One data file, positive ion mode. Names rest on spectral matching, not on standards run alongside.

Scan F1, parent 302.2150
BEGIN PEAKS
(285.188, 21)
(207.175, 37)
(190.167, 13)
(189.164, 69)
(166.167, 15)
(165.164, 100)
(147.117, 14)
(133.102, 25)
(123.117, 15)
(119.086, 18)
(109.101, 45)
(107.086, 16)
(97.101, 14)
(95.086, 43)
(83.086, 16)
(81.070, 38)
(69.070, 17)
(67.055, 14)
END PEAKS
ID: Tentative composition C16H32NO2S+. Confidence 0.81. Retention 4.4 min.
Peak assignments: m/z 285.188 C16H29O2S+ (loss of NH3); m/z 207.175 C14H23O+ (loss of C2H9NOS); m/z 189.164 C14H21+ (loss of C2H11NO2S); m/z 165.164 C12H21+ (loss of C4H11NO2S); m/z 147.117 C11H15+ (loss of C5H17NO2S); m/z 133.102 C10H13+ (loss of C6H19NO2S); m/z 123.117 C9H15+ (loss of C7H17NO2S); m/z 119.086 C9H11+ (loss of C7H21NO2S); m/z 109.101 C8H13+ (loss of C8H19NO2S); m/z 107.086 C8H11+ (loss of C8H21NO2S); m/z 97.101 C7H13+; m/z 95.086 C7H11+; m/z 83.086 C6H11+; m/z 81.070 C6H9+; m/z 69.070 C5H9+; m/z 67.055 C5H7+

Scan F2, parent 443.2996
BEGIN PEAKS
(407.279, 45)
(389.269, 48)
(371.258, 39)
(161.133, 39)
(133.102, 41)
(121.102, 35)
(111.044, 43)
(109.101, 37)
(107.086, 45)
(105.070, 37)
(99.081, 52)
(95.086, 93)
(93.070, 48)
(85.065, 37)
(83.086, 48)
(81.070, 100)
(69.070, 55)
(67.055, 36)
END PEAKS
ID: Tentative composition C24H43O7+. Another ion of the same compound would help confirm this. Confidence 0.64. Retention 4.3 min.
Peak assignments: m/z 407.279 C24H39O5+ (loss of 2 H2O); m/z 389.269 C24H37O4+ (loss of 3 H2O); m/z 371.258 C24H35O3+ (loss of H8O4); m/z 161.133 C12H17+; m/z 133.102 C10H13+; m/z 121.102 C9H13+; m/z 111.044 C6H7O2+; m/z 109.101 C8H13+; m/z 107.086 C8H11+; m/z 105.070 C8H9+; m/z 99.081 C6H11O+; m/z 95.086 C7H11+; m/z 93.070 C7H9+; m/z 85.065 C5H9O+; m/z 83.086 C6H11+; m/z 81.070 C6H9+; m/z 69.070 C5H9+; m/z 67.055 C5H7+

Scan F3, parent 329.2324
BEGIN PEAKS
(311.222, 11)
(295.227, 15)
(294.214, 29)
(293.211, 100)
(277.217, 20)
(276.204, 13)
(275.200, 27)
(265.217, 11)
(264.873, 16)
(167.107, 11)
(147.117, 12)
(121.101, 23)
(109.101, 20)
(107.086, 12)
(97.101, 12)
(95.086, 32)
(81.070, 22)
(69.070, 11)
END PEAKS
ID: The ion is C18H33O5+. Class: Fatty Acyls. Confidence 1.00. Retention 4.5 min.
Peak assignments: m/z 311.222 C18H31O4+ (loss of H2O); m/z 293.211 C18H29O3+ (loss of 2 H2O); m/z 275.200 C18H27O2+ (loss of 3 H2O); m/z 265.217 C17H29O2+ (loss of CH2O2 + H2O); m/z 167.107 C10H15O2+ (loss of C8H18O3); m/z 147.117 C11H15+ (loss of C7H18O5); m/z 121.101 C9H13+; m/z 109.101 C8H13+; m/z 107.086 C8H11+; m/z 97.101 C7H13+; m/z 95.086 C7H11+; m/z 81.070 C6H9+; m/z 69.070 C5H9+

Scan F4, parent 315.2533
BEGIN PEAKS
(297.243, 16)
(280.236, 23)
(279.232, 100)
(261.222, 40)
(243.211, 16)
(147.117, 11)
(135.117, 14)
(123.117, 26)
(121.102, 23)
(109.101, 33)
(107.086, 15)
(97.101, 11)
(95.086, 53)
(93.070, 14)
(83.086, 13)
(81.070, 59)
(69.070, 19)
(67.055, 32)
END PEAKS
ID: Ion C18H35O4+, likely [M+H]+ of C18H34O4; structure open. Confidence 0.80. Retention 4.6 min.
Peak assignments: m/z 297.243 C18H33O3+ (loss of H2O); m/z 279.232 C18H31O2+ (loss of 2 H2O); m/z 261.222 C18H29O+ (loss of 3 H2O); m/z 243.211 C18H27+ (loss of H8O4); m/z 147.117 C11H15+ (loss of C7H20O4); m/z 135.117 C10H15+ (loss of C8H20O4); m/z 123.117 C9H15+ (loss of C9H20O4); m/z 121.102 C9H13+ (loss of C9H22O4); m/z 109.101 C8H13+; m/z 107.086 C8H11+; m/z 97.101 C7H13+; m/z 95.086 C7H11+; m/z 93.070 C7H9+; m/z 83.086 C6H11+; m/z 81.070 C6H9+; m/z 69.070 C5H9+; m/z 67.055 C5H7+
Possible structures for C18H34O4 [M+H]+ (probability): 18-hydroxy-(9,10)-epoxy-octadecanoate, O=C(O)CCCCCCCC1OC1CCCCCCCCO (10%); not listed (90%)

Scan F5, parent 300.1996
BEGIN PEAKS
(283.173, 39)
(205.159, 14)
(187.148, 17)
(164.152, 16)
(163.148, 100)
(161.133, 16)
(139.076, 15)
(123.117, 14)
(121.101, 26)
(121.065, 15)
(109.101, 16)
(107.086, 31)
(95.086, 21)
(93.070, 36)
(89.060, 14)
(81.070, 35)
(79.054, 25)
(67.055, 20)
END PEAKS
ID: The ion is C16H30NO2S+. Confidence 0.93. Retention 4.2 min.
Peak assignments: m/z 283.173 C16H27O2S+ (loss of NH3); m/z 205.159 C14H21O+ (loss of C2H9NOS); m/z 187.148 C14H19+ (loss of C2H11NO2S); m/z 163.148 C12H19+ (loss of C4H11NO2S); m/z 161.133 C12H17+ (loss of C4H13NO2S); m/z 139.076 C8H11O2+ (loss of C8H19NS); m/z 123.117 C9H15+ (loss of C7H15NO2S); m/z 121.101 C9H13+ (loss of C7H17NO2S); m/z 121.065 C8H9O+ (loss of C8H21NOS); m/z 109.101 C8H13+ (loss of C8H17NO2S); m/z 107.086 C8H11+ (loss of C8H19NO2S); m/z 95.086 C7H11+; m/z 93.070 C7H9+; m/z 81.070 C6H9+; m/z 79.054 C6H7+; m/z 67.055 C5H7+

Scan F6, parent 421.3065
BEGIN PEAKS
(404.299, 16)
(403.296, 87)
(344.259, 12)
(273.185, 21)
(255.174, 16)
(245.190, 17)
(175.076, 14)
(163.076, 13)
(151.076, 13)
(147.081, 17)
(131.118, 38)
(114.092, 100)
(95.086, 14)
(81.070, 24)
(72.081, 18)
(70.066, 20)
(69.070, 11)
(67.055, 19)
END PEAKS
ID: Ion C24H41N2O4+, likely [M+H]+ of C24H40N2O4; structure open. Confidence 0.81. Retention 4.6 min.
Peak assignments: m/z 403.296 C24H39N2O3+ (loss of H2O); m/z 344.259 C22H34NO2+ (loss of C2H7NO2); m/z 273.185 C18H25O2+ (loss of C6H16N2O2); m/z 245.190 C17H25O+ (loss of C7H16N2O3); m/z 175.076 C11H11O2+; m/z 163.076 C10H11O2+; m/z 151.076 C9H11O2+; m/z 147.081 C10H11O+; m/z 131.118 C6H15N2O+; m/z 114.092 C6H12NO+; m/z 95.086 C7H11+; m/z 81.070 C6H9+; m/z 72.081 C4H10N+; m/z 70.066 C4H8N+; m/z 69.070 C5H9+; m/z 67.055 C5H7+

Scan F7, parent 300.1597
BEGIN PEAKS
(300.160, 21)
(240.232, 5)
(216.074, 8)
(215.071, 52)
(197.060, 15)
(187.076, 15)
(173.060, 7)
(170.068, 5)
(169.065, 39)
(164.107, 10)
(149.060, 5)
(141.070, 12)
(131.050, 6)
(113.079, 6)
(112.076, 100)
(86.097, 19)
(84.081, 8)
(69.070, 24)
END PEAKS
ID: Ion C18H22NO3+, likely [M+H]+ of C18H21NO3; structure open. Confidence 0.98. Retention 4.2 min.
Peak assignments: m/z 300.160 precursor; m/z 215.071 C13H11O3+ (loss of C5H11N); m/z 197.060 C13H9O2+ (loss of C5H13NO); m/z 187.076 C12H11O2+ (loss of C6H11NO); m/z 173.060 C11H9O2+ (loss of C7H13NO); m/z 169.065 C12H9O+ (loss of C6H13NO2); m/z 164.107 C10H14NO+ (loss of C8H8O2); m/z 149.060 C9H9O2+ (loss of C9H13NO); m/z 141.070 C11H9+ (loss of C7H13NO3); m/z 131.050 C9H7O+ (loss of C9H15NO2); m/z 112.076 C6H10NO+ (loss of C12H12O2); m/z 86.097 C5H12N+; m/z 84.081 C5H10N+; m/z 69.070 C5H9+
Possible structures for C18H21NO3 [M+H]+ (probability): O=C(C=CC=CC=Cc1ccc(O)c(O)c1)N1CCCCC1 (45%); O=C(CC=CC=Cc1ccc2c(c1)OCO2)N1CCCCC1 (9%); not listed (46%)

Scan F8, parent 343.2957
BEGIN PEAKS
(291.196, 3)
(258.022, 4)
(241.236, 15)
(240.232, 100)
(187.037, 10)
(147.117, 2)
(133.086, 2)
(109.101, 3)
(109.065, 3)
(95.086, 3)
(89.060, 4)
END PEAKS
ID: The ion is C19H39N2O3+. Class: Carboxylic acids and derivatives. Confidence 1.00. Retention 4.3 min.
Peak assignments: m/z 240.232 C15H30NO+ (loss of C4H9NO2)

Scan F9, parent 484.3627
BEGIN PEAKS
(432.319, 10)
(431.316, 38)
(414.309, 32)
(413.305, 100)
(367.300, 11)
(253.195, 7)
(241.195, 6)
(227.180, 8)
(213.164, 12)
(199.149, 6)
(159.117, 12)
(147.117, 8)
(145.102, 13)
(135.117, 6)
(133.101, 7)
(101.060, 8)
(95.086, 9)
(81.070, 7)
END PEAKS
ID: Ion C27H50NO6+, likely [M+NH4]+ of C27H46O6; structure open. Class: Steroids and steroid derivatives. Confidence 0.98. Retention 4.5 min.
Peak assignments: m/z 431.316 C27H43O4+ (loss of 2 H2O + NH3); m/z 413.305 C27H41O3+ (loss of H9NO3); m/z 367.300 C26H39O+ (loss of CH11NO5); m/z 253.195 C19H25+; m/z 241.195 C18H25+; m/z 227.180 C17H23+; m/z 213.164 C16H21+; m/z 199.149 C15H19+; m/z 159.117 C12H15+; m/z 147.117 C11H15+; m/z 145.102 C11H13+; m/z 135.117 C10H15+; m/z 133.101 C10H13+; m/z 101.060 C5H9O2+; m/z 95.086 C7H11+; m/z 81.070 C6H9+
Possible structures for C27H46O6 [M+NH4]+ (probability): CC(CCC(O)C(C)C(=O)O)C1CCC2C3C(O)CC4CC(O)CCC4(C)C3CC(O)C12C (13%); CC(CCCC(C)(O)C(=O)O)C1CCC2C3C(O)CC4CC(O)CCC4(C)C3CC(O)C12C (11%); CC(CCC(O)C(C)C(=O)O)C1C(O)CC2C3C(O)CC4CC(O)CCC4(C)C3CCC21C (3%); not listed (73%)

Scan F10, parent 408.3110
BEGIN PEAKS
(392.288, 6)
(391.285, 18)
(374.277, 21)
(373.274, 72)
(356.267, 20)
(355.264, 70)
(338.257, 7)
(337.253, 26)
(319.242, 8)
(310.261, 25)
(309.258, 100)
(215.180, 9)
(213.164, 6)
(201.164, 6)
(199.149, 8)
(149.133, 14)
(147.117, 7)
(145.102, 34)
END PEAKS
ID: Formula C24H38O4, ion [M+NH4]+. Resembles 12-Ketolithocholic acid (C1CC2C3CCC4CC(O)CCC4(C)C3CC(=O)C2(C)C1C(C)CCC(=O)O) but not peak for peak; possibly an isomer. Compound class: Lipids and lipid-like molecules > Steroids and steroid derivatives. Retention 4.7 min.
Peak assignments: m/z 391.285 C24H39O4+ (loss of NH3); m/z 373.274 C24H37O3+ (loss of H2O + NH3); m/z 355.264 C24H35O2+ (loss of 2 H2O + NH3); m/z 337.253 C24H33O+ (loss of H9NO3); m/z 309.258 C23H33+ (loss of CH9NO4); m/z 215.180 C16H23+ (loss of C8H19NO4); m/z 213.164 C16H21+ (loss of C8H21NO4); m/z 201.164 C15H21+; m/z 199.149 C15H19+; m/z 149.133 C11H17+; m/z 147.117 C11H15+; m/z 145.102 C11H13+

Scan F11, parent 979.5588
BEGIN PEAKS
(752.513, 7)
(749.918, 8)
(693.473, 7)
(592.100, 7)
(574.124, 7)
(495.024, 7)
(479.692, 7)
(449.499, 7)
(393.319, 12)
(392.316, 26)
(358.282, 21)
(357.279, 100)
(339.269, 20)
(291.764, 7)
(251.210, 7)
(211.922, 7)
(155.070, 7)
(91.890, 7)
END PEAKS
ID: Not annotated. Retention 4.4 min.

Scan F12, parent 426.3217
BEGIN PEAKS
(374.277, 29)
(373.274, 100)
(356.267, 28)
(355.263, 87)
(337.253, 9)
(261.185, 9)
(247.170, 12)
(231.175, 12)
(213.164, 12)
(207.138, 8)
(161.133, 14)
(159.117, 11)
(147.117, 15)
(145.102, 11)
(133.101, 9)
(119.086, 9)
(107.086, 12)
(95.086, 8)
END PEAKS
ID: The ion is C24H44NO5+. Class: Steroids and steroid derivatives. Confidence 1.00. Retention 4.3 min.
Peak assignments: m/z 373.274 C24H37O3+ (loss of 2 H2O + NH3); m/z 355.263 C24H35O2+ (loss of H9NO3); m/z 337.253 C24H33O+ (loss of H11NO4); m/z 231.175 C16H23O+ (loss of C8H21NO4); m/z 213.164 C16H21+; m/z 207.138 C13H19O2+; m/z 161.133 C12H17+; m/z 159.117 C12H15+; m/z 147.117 C11H15+; m/z 145.102 C11H13+; m/z 133.101 C10H13+; m/z 119.086 C9H11+; m/z 107.086 C8H11+; m/z 95.086 C7H11+

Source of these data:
Organism or sample type: Homo sapiens
MS platform: Q Exactive
Study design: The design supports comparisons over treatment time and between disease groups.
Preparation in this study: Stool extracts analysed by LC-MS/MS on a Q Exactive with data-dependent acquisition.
Material: feces
Time: week 2
Clinical group: Crohn's disease
Project: Untargeted Metabolomics Samples UCSD
